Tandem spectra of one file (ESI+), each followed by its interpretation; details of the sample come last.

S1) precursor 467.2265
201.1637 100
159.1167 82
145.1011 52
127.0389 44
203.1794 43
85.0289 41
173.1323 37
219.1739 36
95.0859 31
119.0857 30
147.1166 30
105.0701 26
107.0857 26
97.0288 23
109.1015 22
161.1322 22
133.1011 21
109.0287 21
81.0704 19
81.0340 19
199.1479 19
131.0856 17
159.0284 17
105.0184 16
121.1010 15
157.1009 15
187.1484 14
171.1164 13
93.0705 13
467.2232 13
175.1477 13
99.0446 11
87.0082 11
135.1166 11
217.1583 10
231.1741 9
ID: Composition C24H35O9+; not identified further. Class: Prenol lipids. Observed at 255 s.
Peak formulas, by exact mass: 467.2232 = precursor; 231.1741 = C16H23O+; 219.1739 = C15H23O+; 217.1583 = C15H21O+; 203.1794 = C15H23+; 201.1637 = C15H21+; 199.1479 = C15H19+; 187.1484 = C14H19+; 175.1477 = C13H19+; 173.1323 = C13H17+; 171.1164 = C13H15+; 161.1322 = C12H17+; 159.1167 = C12H15+; 159.0284 = C6H7O5+; 157.1009 = C12H13+; 147.1166 = C11H15+; 145.1011 = C11H13+; 135.1166 = C10H15+; 133.1011 = C10H13+; 131.0856 = C10H11+; 127.0389 = C6H7O3+; 121.1010 = C9H13+; 119.0857 = C9H11+; 109.1015 = C8H13+; 109.0287 = C6H5O2+; 107.0857 = C8H11+; 105.0701 = C8H9+; 105.0184 = C3H5O4+; 99.0446 = C5H7O2+; 97.0288 = C5H5O2+; 95.0859 = C7H11+; 93.0705 = C7H9+; 87.0082 = C3H3O3+; 85.0289 = C4H5O2+; 81.0704 = C6H9+; 81.0340 = C5H5O+

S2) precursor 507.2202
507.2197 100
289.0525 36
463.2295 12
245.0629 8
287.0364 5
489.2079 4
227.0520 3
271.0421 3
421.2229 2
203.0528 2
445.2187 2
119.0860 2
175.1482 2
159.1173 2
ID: C24H36NaO10+; most likely C24H36O10 as [M+Na]+. No structure assigned. Class: Prenol lipids. Observed at 248 s.
Peak formulas, by exact mass: 507.2197 = precursor; 463.2295 = C23H36NaO8+ loss of CO2; 445.2187 = C23H34NaO7+ loss of CH2O3; 421.2229 = C23H33O7+ loss of CH3NaO3; 289.0525 = C9H14NaO9+; 271.0421 = C9H12NaO8+; 245.0629 = C8H14NaO7+; 227.0520 = C8H12NaO6+; 203.0528 = C6H12NaO6+; 175.1482 = C13H19+; 159.1173 = C12H15+; 119.0860 = C9H11+

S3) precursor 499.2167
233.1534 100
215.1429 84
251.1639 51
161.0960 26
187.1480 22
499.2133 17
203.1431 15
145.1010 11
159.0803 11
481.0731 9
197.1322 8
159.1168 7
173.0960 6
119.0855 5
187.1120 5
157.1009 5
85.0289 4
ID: Composition C24H35O11+; not identified further. Class: Prenol lipids. Observed at 236 s.
Peak formulas, by exact mass: 499.2133 = precursor; 251.1639 = C15H23O3+; 233.1534 = C15H21O2+; 215.1429 = C15H19O+; 203.1431 = C14H19O+; 197.1322 = C15H17+; 187.1480 = C14H19+; 187.1120 = C13H15O+; 173.0960 = C12H13O+; 161.0960 = C11H13O+; 159.1168 = C12H15+; 159.0803 = C11H11O+; 157.1009 = C12H13+; 145.1010 = C11H13+; 119.0855 = C9H11+; 85.0289 = C4H5O2+

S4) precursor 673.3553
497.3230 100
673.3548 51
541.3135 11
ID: Composition C35H54NaO11+; not identified further. Observed at 260 s.
Peak formulas, by exact mass: 673.3548 = precursor; 541.3135 = C30H46NaO7+; 497.3230 = C29H46NaO5+

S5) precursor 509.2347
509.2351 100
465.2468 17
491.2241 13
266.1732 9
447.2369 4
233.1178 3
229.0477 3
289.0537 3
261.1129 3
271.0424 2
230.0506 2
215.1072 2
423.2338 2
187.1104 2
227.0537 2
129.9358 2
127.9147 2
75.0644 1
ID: C24H38NaO10+; most likely C24H38O10 as [M+Na]+. No structure assigned. Observed at 260 s.
Peak formulas, by exact mass: 509.2351 = precursor; 491.2241 = C24H36NaO9+ loss of H2O; 465.2468 = C23H38NaO8+ loss of CO2; 447.2369 = C23H36NaO7+ loss of CH2O3; 289.0537 = C9H14NaO9+; 271.0424 = C9H12NaO8+; 261.1129 = C15H17O4+; 233.1178 = C14H17O3+; 229.0477 = C11H10NaO4+; 227.0537 = C8H12NaO6+; 215.1072 = C14H15O2+; 187.1104 = C11H16NaO+

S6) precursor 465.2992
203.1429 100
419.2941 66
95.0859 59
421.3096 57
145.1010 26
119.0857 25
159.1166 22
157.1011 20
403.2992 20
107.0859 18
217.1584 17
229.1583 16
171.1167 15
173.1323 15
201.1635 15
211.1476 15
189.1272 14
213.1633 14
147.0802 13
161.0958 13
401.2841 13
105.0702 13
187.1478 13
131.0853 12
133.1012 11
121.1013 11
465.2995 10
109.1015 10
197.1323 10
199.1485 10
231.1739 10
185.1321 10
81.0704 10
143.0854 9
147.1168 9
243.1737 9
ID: Best ion formula, uncertain: C30H41O4+. Observed at 259 s.
Peak formulas, by exact mass: 465.2995 = precursor; 421.3096 = C29H41O2+ loss of CO2; 419.2941 = C29H39O2+ loss of CH2O2; 403.2992 = C29H39O+ loss of CH2O3; 401.2841 = C29H37O+ loss of CH2O2 + H2O; 243.1737 = C17H23O+; 231.1739 = C16H23O+; 229.1583 = C16H21O+; 217.1584 = C15H21O+; 213.1633 = C16H21+; 211.1476 = C16H19+; 203.1429 = C14H19O+; 201.1635 = C15H21+; 199.1485 = C15H19+; 197.1323 = C15H17+; 189.1272 = C13H17O+; 187.1478 = C14H19+; 185.1321 = C14H17+; 173.1323 = C13H17+; 171.1167 = C13H15+; 161.0958 = C11H13O+; 159.1166 = C12H15+; 157.1011 = C12H13+; 147.1168 = C11H15+; 147.0802 = C10H11O+; 145.1010 = C11H13+; 143.0854 = C11H11+; 133.1012 = C10H13+; 131.0853 = C10H11+; 121.1013 = C9H13+; 119.0857 = C9H11+; 109.1015 = C8H13+; 107.0859 = C8H11+; 105.0702 = C8H9+; 95.0859 = C7H11+; 81.0704 = C6H9+

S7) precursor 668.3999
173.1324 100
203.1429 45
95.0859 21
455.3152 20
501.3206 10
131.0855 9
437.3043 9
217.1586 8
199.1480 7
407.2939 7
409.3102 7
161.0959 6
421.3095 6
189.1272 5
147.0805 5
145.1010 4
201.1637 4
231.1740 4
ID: C35H58NO11+; most likely C35H54O11 as [M+NH4]+. No structure assigned. Observed at 260 s.
Peak formulas, by exact mass: 501.3206 = C30H45O6+; 455.3152 = C29H43O4+; 409.3102 = C28H41O2+; 231.1740 = C16H23O+; 217.1586 = C15H21O+; 203.1429 = C14H19O+; 201.1637 = C15H21+; 199.1480 = C15H19+; 189.1272 = C13H17O+; 173.1324 = C13H17+; 161.0959 = C11H13O+; 147.0805 = C10H11O+; 145.1010 = C11H13+; 131.0855 = C10H11+; 95.0859 = C7H11+

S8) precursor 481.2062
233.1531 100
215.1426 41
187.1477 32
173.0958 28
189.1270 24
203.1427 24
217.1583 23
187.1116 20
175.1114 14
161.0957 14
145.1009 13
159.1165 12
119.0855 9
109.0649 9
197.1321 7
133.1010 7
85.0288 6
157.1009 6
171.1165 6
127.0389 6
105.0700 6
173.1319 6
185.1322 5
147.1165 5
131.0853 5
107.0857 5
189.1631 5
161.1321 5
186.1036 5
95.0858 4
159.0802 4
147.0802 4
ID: Composition C24H33O10+; not identified further. Class: Prenol lipids. Observed at 248 s.
Peak formulas, by exact mass: 233.1531 = C15H21O2+; 217.1583 = C15H21O+; 215.1426 = C15H19O+; 203.1427 = C14H19O+; 197.1321 = C15H17+; 189.1631 = C14H21+; 189.1270 = C13H17O+; 187.1477 = C14H19+; 187.1116 = C13H15O+; 185.1322 = C14H17+; 175.1114 = C12H15O+; 173.1319 = C13H17+; 173.0958 = C12H13O+; 171.1165 = C13H15+; 161.1321 = C12H17+; 161.0957 = C11H13O+; 159.1165 = C12H15+; 159.0802 = C11H11O+; 157.1009 = C12H13+; 147.1165 = C11H15+; 147.0802 = C10H11O+; 145.1009 = C11H13+; 133.1010 = C10H13+; 131.0853 = C10H11+; 127.0389 = C6H7O3+; 119.0855 = C9H11+; 109.0649 = C7H9O+; 107.0857 = C8H11+; 105.0700 = C8H9+; 95.0858 = C7H11+; 85.0288 = C4H5O2+

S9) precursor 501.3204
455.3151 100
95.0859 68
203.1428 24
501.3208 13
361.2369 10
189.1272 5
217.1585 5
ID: Composition C30H45O6+; not identified further. Observed at 258 s.
Peak formulas, by exact mass: 501.3208 = precursor; 455.3151 = C29H43O4+ loss of CH2O2; 361.2369 = C22H33O4+; 217.1585 = C15H21O+; 203.1428 = C14H19O+; 189.1272 = C13H17O+; 95.0859 = C7H11+

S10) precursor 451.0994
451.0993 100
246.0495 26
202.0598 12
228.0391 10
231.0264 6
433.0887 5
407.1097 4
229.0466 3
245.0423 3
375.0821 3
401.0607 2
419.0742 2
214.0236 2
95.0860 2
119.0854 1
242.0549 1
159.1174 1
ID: C22H20NaO9+; most likely C22H20O9 as [M+Na]+. No structure assigned. Observed at 256 s.
Peak formulas, by exact mass: 451.0993 = precursor; 433.0887 = C22H18NaO8+ loss of H2O; 419.0742 = C21H16NaO8+ loss of CH4O; 407.1097 = C21H20NaO7+ loss of CO2; 246.0495 = C11H11NaO5+•; 245.0423 = C11H10NaO5+; 231.0264 = C10H8NaO5+; 229.0466 = C11H10NaO4+; 228.0391 = C11H9NaO4+•; 202.0598 = C10H11NaO3+•; 159.1174 = C12H15+; 119.0854 = C9H11+; 95.0860 = C7H11+

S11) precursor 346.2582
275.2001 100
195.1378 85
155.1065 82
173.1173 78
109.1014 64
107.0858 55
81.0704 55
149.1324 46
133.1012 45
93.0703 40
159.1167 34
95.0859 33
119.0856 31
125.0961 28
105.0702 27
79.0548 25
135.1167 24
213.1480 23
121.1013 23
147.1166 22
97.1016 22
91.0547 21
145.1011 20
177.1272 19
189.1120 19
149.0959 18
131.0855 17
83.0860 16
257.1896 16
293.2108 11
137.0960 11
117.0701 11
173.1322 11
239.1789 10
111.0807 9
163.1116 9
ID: C18H36NO5+; most likely C18H32O5 as [M+NH4]+. No structure assigned. Class: Fatty Acyls. Observed at 253 s.
Peak formulas, by exact mass: 293.2108 = C18H29O3+ loss of 2 H2O + NH3; 275.2001 = C18H27O2+ loss of H9NO3; 257.1896 = C18H25O+ loss of H11NO4; 213.1480 = C12H21O3+; 189.1120 = C9H17O4+; 177.1272 = C12H17O+; 173.1322 = C13H17+; 173.1173 = C9H17O3+; 163.1116 = C11H15O+; 159.1167 = C12H15+; 155.1065 = C9H15O2+; 149.1324 = C11H17+; 149.0959 = C10H13O+; 147.1166 = C11H15+; 145.1011 = C11H13+; 137.0960 = C9H13O+; 135.1167 = C10H15+; 133.1012 = C10H13+; 131.0855 = C10H11+; 125.0961 = C8H13O+; 121.1013 = C9H13+; 119.0856 = C9H11+; 117.0701 = C9H9+; 111.0807 = C7H11O+; 109.1014 = C8H13+; 107.0858 = C8H11+; 105.0702 = C8H9+; 97.1016 = C7H13+; 95.0859 = C7H11+; 93.0703 = C7H9+; 91.0547 = C7H7+; 83.0860 = C6H11+; 81.0704 = C6H9+; 79.0548 = C6H7+

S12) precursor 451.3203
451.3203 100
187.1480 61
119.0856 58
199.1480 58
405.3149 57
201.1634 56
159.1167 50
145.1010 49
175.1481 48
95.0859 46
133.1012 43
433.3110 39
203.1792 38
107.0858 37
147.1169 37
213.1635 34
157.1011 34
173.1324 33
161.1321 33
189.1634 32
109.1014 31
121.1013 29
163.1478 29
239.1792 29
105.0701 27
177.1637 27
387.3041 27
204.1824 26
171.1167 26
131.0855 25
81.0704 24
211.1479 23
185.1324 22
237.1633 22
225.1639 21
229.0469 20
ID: Composition C30H43O3+; not identified further. Observed at 238 s.
Peak formulas, by exact mass: 451.3203 = precursor; 433.3110 = C30H41O2+ loss of H2O; 405.3149 = C29H41O+ loss of CH2O2; 387.3041 = C29H39+ loss of CH2O2 + H2O; 239.1792 = C18H23+; 237.1633 = C18H21+; 225.1639 = C17H21+; 213.1635 = C16H21+; 211.1479 = C16H19+; 203.1792 = C15H23+; 201.1634 = C15H21+; 199.1480 = C15H19+; 189.1634 = C14H21+; 187.1480 = C14H19+; 185.1324 = C14H17+; 177.1637 = C13H21+; 175.1481 = C13H19+; 173.1324 = C13H17+; 171.1167 = C13H15+; 163.1478 = C12H19+; 161.1321 = C12H17+; 159.1167 = C12H15+; 157.1011 = C12H13+; 147.1169 = C11H15+; 145.1010 = C11H13+; 133.1012 = C10H13+; 131.0855 = C10H11+; 121.1013 = C9H13+; 119.0856 = C9H11+; 109.1014 = C8H13+; 107.0858 = C8H11+; 105.0701 = C8H9+; 95.0859 = C7H11+; 81.0704 = C6H9+

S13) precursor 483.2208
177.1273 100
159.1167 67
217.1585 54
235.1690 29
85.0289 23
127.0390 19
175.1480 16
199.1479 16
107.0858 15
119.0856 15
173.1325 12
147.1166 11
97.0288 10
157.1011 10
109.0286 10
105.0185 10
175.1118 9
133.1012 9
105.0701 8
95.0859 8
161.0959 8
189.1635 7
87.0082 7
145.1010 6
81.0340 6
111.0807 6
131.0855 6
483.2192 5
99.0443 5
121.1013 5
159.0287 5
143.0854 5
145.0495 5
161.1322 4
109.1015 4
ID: Composition C24H35O10+; not identified further. Observed at 236 s.
Peak formulas, by exact mass: 483.2192 = precursor; 235.1690 = C15H23O2+; 217.1585 = C15H21O+; 199.1479 = C15H19+; 189.1635 = C14H21+; 177.1273 = C12H17O+; 175.1480 = C13H19+; 175.1118 = C12H15O+; 173.1325 = C13H17+; 161.1322 = C12H17+; 161.0959 = C11H13O+; 159.1167 = C12H15+; 159.0287 = C6H7O5+; 157.1011 = C12H13+; 147.1166 = C11H15+; 145.1010 = C11H13+; 145.0495 = C6H9O4+; 143.0854 = C11H11+; 133.1012 = C10H13+; 131.0855 = C10H11+; 127.0390 = C6H7O3+; 121.1013 = C9H13+; 119.0856 = C9H11+; 111.0807 = C7H11O+; 109.1015 = C8H13+; 109.0286 = C6H5O2+; 107.0858 = C8H11+; 105.0701 = C8H9+; 105.0185 = C3H5O4+; 99.0443 = C5H7O2+; 97.0288 = C5H5O2+; 95.0859 = C7H11+; 87.0082 = C3H3O3+; 85.0289 = C4H5O2+; 81.0340 = C5H5O+

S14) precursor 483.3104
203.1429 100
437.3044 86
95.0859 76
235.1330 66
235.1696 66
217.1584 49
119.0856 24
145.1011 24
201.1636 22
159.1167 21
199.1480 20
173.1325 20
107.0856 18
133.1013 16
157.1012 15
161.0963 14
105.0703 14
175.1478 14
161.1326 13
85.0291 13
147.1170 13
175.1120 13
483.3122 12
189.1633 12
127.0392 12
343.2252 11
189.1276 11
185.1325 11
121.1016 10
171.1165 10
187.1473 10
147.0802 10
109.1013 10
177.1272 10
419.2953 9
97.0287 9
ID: Best ion formula, uncertain: C30H43O5+. Observed at 243 s.
Peak formulas, by exact mass: 483.3122 = precursor; 437.3044 = C29H41O3+ loss of CH2O2; 419.2953 = C29H39O2+ loss of CH2O2 + H2O; 235.1696 = C15H23O2+; 235.1330 = C14H19O3+; 217.1584 = C15H21O+; 203.1429 = C14H19O+; 201.1636 = C15H21+; 199.1480 = C15H19+; 189.1633 = C14H21+; 189.1276 = C13H17O+; 187.1473 = C14H19+; 185.1325 = C14H17+; 177.1272 = C12H17O+; 175.1478 = C13H19+; 175.1120 = C12H15O+; 173.1325 = C13H17+; 171.1165 = C13H15+; 161.1326 = C12H17+; 161.0963 = C11H13O+; 159.1167 = C12H15+; 157.1012 = C12H13+; 147.1170 = C11H15+; 147.0802 = C10H11O+; 145.1011 = C11H13+; 133.1013 = C10H13+; 127.0392 = C6H7O3+; 121.1016 = C9H13+; 119.0856 = C9H11+; 109.1013 = C8H13+; 107.0856 = C8H11+; 105.0703 = C8H9+; 97.0287 = C5H5O2+; 95.0859 = C7H11+; 85.0291 = C4H5O2+

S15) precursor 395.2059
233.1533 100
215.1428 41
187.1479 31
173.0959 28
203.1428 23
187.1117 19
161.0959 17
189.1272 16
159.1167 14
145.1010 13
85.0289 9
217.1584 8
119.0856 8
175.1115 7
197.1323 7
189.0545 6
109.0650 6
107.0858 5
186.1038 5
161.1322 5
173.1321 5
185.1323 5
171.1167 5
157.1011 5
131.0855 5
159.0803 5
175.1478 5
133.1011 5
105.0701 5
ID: Composition C21H31O7+; not identified further. Observed at 236 s.
Peak formulas, by exact mass: 233.1533 = C15H21O2+; 217.1584 = C15H21O+; 215.1428 = C15H19O+; 203.1428 = C14H19O+; 197.1323 = C15H17+; 189.1272 = C13H17O+; 189.0545 = C11H9O3+; 187.1479 = C14H19+; 187.1117 = C13H15O+; 185.1323 = C14H17+; 175.1478 = C13H19+; 175.1115 = C12H15O+; 173.1321 = C13H17+; 173.0959 = C12H13O+; 171.1167 = C13H15+; 161.1322 = C12H17+; 161.0959 = C11H13O+; 159.1167 = C12H15+; 159.0803 = C11H11O+; 157.1011 = C12H13+; 145.1010 = C11H13+; 133.1011 = C10H13+; 131.0855 = C10H11+; 119.0856 = C9H11+; 109.0650 = C7H9O+; 107.0858 = C8H11+; 105.0701 = C8H9+; 85.0289 = C4H5O2+

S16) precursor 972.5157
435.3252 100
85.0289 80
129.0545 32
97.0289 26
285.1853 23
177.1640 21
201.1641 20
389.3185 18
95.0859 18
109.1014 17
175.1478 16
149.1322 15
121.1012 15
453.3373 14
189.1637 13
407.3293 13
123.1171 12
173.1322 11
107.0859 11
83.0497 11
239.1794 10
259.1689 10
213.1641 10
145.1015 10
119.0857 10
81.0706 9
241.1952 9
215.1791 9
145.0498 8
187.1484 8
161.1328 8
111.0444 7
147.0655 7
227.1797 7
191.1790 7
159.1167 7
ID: C48H78NO19+; most likely C48H74O19 as [M+NH4]+. No structure assigned. Observed at 247 s.
Peak formulas, by exact mass: 453.3373 = C30H45O3+; 435.3252 = C30H43O2+; 285.1853 = C19H25O2+; 259.1689 = C17H23O2+; 241.1952 = C18H25+; 239.1794 = C18H23+; 227.1797 = C17H23+; 215.1791 = C16H23+; 213.1641 = C16H21+; 201.1641 = C15H21+; 191.1790 = C14H23+; 189.1637 = C14H21+; 187.1484 = C14H19+; 177.1640 = C13H21+; 175.1478 = C13H19+; 173.1322 = C13H17+; 161.1328 = C12H17+; 159.1167 = C12H15+; 149.1322 = C11H17+; 147.0655 = C6H11O4+; 145.1015 = C11H13+; 145.0498 = C6H9O4+; 129.0545 = C6H9O3+; 123.1171 = C9H15+; 121.1012 = C9H13+; 119.0857 = C9H11+; 111.0444 = C6H7O2+; 109.1014 = C8H13+; 107.0859 = C8H11+; 97.0289 = C5H5O2+; 95.0859 = C7H11+; 85.0289 = C4H5O2+; 83.0497 = C5H7O+; 81.0706 = C6H9+
Possible structures for C48H74O19 [M+NH4]+ (probability): 0.32 CC1OC(OC2C(OC3C(OC4CCC5(C)C(CCC6(C)C5CC=C5C7CC8(C)CC(OC8=O)C7(C)CCC56C)C4(C)CO)OC(C(=O)O)C(O)C3O)OC(CO)C(O)C2O)C(O)C(O)C1O; 0.06 Dumortierinoside A, CC1OC(OC2C(OC3C(OC4CCC5(C)C(CCC6(C)C5CC=C5C7CC(C)(C)CC(O)C78CC(OC8=O)C56C)C4(C)C)OC(C(=O)O)C(O)C3O)OC(CO)C(O)C2O)C(O)C(O)C1O; 0.06 CC1OC(OC2C(OC3C(OC4CCC5(C)C(CCC6(C)C5CC=C5C7CC(C)(C(=O)O)CC(=O)C7(C)CCC56C)C4(C)C)OC(C(=O)O)C(O)C3O)OC(CO)C(O)C2O)C(O)C(O)C1O; 0.56 not listed

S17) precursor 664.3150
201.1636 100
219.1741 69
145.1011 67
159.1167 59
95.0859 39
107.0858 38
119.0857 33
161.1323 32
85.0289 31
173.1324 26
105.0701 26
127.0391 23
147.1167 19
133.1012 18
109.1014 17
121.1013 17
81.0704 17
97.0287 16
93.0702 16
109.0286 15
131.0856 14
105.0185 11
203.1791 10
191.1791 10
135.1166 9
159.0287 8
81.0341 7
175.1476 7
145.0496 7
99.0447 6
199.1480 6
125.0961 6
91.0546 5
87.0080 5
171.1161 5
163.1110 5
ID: C30H50NO15+; most likely C30H46O15 as [M+NH4]+. No structure assigned. Class: Prenol lipids. Observed at 241 s.
Peak formulas, by exact mass: 219.1741 = C15H23O+; 203.1791 = C15H23+; 201.1636 = C15H21+; 199.1480 = C15H19+; 191.1791 = C14H23+; 175.1476 = C13H19+; 173.1324 = C13H17+; 171.1161 = C13H15+; 163.1110 = C11H15O+; 161.1323 = C12H17+; 159.1167 = C12H15+; 159.0287 = C6H7O5+; 147.1167 = C11H15+; 145.1011 = C11H13+; 145.0496 = C6H9O4+; 135.1166 = C10H15+; 133.1012 = C10H13+; 131.0856 = C10H11+; 127.0391 = C6H7O3+; 125.0961 = C8H13O+; 121.1013 = C9H13+; 119.0857 = C9H11+; 109.1014 = C8H13+; 109.0286 = C6H5O2+; 107.0858 = C8H11+; 105.0701 = C8H9+; 105.0185 = C3H5O4+; 99.0447 = C5H7O2+; 97.0287 = C5H5O2+; 95.0859 = C7H11+; 93.0702 = C7H9+; 91.0546 = C7H7+; 87.0080 = C3H3O3+; 85.0289 = C4H5O2+; 81.0704 = C6H9+; 81.0341 = C5H5O+

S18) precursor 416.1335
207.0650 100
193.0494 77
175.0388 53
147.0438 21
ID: Composition C21H22NO8+; not identified further. Observed at 246 s.
Peak formulas, by exact mass: 207.0650 = C11H11O4+; 193.0494 = C10H9O4+; 175.0388 = C10H7O3+; 147.0438 = C9H7O2+

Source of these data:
Source: Stachytarpheta cayennensis
Acquired on: Q Exactive
Method: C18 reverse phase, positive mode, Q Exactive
Extract: methanol-water (4:1)
Material: plant
Latitude and longitude as deposited: 21.62 N, 158.02 W
Dataset: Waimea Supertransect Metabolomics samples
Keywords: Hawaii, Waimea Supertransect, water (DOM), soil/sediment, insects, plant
